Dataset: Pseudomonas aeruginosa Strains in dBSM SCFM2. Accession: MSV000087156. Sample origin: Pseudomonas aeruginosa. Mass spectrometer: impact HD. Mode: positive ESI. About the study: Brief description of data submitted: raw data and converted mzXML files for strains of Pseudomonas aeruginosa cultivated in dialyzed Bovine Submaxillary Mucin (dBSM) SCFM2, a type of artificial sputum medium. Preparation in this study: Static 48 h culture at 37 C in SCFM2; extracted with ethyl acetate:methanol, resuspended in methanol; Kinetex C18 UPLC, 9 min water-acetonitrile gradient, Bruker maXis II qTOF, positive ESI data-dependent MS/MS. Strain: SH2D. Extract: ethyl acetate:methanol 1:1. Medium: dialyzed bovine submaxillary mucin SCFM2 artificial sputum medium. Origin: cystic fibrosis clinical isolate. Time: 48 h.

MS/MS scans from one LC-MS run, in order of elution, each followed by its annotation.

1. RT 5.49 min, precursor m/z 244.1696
244.1692 100 precursor
159.0684 55 C10H9NO+•
172.0763 14 C11H10NO+ (*CCc1cc(=O)c2ccccc2[nH]1)
186.0906 2
Annotation: [M+H]+ of C16H21NO: HHQ, CCCCCCCc1cc(=O)c2ccccc2[nH]1. (p = 0.99).
Candidates for C16H21NO [M+H]+, with the chance of each: HHQ, CCCCCCCc1cc(=O)c2ccccc2[nH]1: 0.99; other: 0.01

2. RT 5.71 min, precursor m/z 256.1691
159.0677 100 C10H9NO+•
172.0750 39 C11H10NO+ loss of C6H12
256.1696 20 precursor
185.0820 17
186.0905 7 C12H12NO+ loss of C5H10
130.0649 6 C9H8N+
214.1596 2
Annotation: The ion is C17H22NO+. Likely class: Quinolines and derivatives. (p = 1.00)

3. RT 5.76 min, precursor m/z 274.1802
274.1812 100 precursor
159.0685 65 C10H9NO+•
175.0610 17
172.0782 12
144.0460 7
110.0592 6 C6H8NO+
214.1189 5
Annotation: The ion is C17H24NO2+. This ion alone may not settle the call. (p = 0.90)

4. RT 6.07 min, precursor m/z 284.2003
284.2006 100 precursor
159.0683 45 C10H9NO+•
172.0767 30
198.0900 11
212.1080 8
132.0442 6 C8H6NO+
68.0138 3 C3H2NO+
109.0653 3 C7H9O+
Annotation: Likely formula C19H25NO ([M+H]+, ion C19H26NO+). Likely class: Quinolines and derivatives. (p = 0.95).
Candidates for C19H25NO [M+H]+, with the chance of each: CCCCCCCCC=Cc1cc(=O)c2ccccc2[nH]1 (in silico): 0.10; other: 0.90

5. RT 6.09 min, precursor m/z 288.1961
288.1952 100 precursor
159.0677 38 C10H9NO+•
186.0917 11 C12H12NO+
172.0764 11
162.0558 9
144.0441 5 C9H6NO+
158.0608 4
270.1854 3 C18H24NO+ loss of H2O
130.0656 2 C9H8N+
214.1234 2
116.0553 1
199.0920 1
242.1522 1
Annotation: The ion is C18H26NO2+. (p = 1.00)
